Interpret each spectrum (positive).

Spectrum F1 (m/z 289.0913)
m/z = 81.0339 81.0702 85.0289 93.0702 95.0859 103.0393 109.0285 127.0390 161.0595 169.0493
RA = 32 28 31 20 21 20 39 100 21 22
ann = [C5H5O+] [C6H9+] [C4H5O2+] [C7H9+ (C5H8O8 lost)] [C7H11+ (C5H6O8 lost)] [C4H7O3+ (C8H10O5 lost)] [C6H5O2+ (C6H12O6 lost)] [C6H7O3+ (C6H10O5 lost)] [C10H9O2+ (C2H8O6 lost)] [C8H9O4+ (C4H8O4 lost)]
-> Composition C12H17O8+; not identified further. It comes off at 2.6 min.

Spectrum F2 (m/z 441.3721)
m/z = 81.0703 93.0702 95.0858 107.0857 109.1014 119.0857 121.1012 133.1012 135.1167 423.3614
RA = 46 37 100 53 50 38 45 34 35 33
ann = [C6H9+] [C7H9+] [C7H11+] [C8H11+] [C8H13+] [C9H11+] [C9H13+] [C10H13+] [C10H15+] [C30H47O+ (H2O lost)]
-> Composition C30H49O2+; not identified further. Class: Prenol lipids. It comes off at 2.7 min.

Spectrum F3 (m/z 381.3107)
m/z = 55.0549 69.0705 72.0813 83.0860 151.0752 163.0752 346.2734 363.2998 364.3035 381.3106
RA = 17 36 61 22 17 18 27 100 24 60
ann = [C4H7+] [C5H9+] [C4H10N+] [C6H11+] [C9H11O2+] [C10H11O2+] [C22H36NO2+ (H2O + NH3 lost)] [C22H39N2O2+ (H2O lost)] - [C22H41N2O3+ (precursor)]
-> Tentative composition C22H41N2O3+. It comes off at 2.7 min.

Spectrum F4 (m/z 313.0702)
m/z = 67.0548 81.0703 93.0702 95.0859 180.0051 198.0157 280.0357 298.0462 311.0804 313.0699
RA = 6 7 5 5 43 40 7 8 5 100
ann = [C5H7+] - - - - [C8H6O6+•] - - - [C17H13O6+ (precursor)]
-> C17H13O6+; most likely C17H12O6 as [M+H]+. No structure assigned. It comes off at 2.7 min.

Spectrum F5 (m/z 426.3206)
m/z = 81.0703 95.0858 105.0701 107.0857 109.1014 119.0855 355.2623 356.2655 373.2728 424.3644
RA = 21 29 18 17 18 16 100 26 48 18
ann = [C6H9+] [C7H11+] [C8H9+] [C8H11+] [C8H13+] [C9H11+] [C24H35O2+ (H9NO3 lost)] - [C24H37O3+ (2 H2O + NH3 lost)] -
-> Composition C24H44NO5+; not identified further. Class: Steroids and steroid derivatives. It comes off at 2.7 min.

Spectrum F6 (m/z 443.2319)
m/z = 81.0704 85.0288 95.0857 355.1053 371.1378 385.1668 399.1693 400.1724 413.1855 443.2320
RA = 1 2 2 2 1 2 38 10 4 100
ann = - [C4H5O2+] [C7H11+] - - - [C25H23N2O3+ (C3H8 lost)] - [C26H25N2O3+ (C2H6 lost)] [C28H31N2O3+ (precursor)]
-> Composition C28H31N2O3+; not identified further. Class: Benzopyrans. It comes off at 2.7 min.

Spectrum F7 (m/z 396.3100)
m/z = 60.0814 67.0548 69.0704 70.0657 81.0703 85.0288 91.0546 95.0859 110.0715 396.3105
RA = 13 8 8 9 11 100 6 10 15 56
ann = [C3H10N+] [C5H7+] [C5H9+] [C4H8N+] [C6H9+] [C4H5O2+] [C7H7+] [C7H11+] - -
-> [M+H]+ of CAR 16:2, C23H41NO4 (rule-based lipid annotation). It comes off at 2.8 min.

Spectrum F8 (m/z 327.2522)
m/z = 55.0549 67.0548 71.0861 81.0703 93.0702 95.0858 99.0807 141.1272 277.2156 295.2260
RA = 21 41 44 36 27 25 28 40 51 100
ann = [C4H7+] [C5H7+] [C5H11+] [C6H9+] [C7H9+] [C7H11+] [C6H11O+] [C9H17O+ (C10H18O3 lost)] [C18H29O2+ (CH6O2 lost)] [C18H31O3+ (CH4O lost)]
-> C19H35O4+; most likely C19H34O4 as [M+H]+. No structure assigned. Class: Fatty Acyls. It comes off at 2.9 min.
Possible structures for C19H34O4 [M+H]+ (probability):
CCCCCC(=O)CCCC(=O)CCCCCCCC(=O)OC (in silico) 0.12
not listed 0.88

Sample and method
Sample origin: Mus musculus
MS platform: Q Exactive Plus
Treatment: infected, vehicle (water)
Time: 17 days after infection
Health: acute Chagas disease
Method: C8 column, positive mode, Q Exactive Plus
Strain: C3H/HeJ
Material: oesophagus
Title: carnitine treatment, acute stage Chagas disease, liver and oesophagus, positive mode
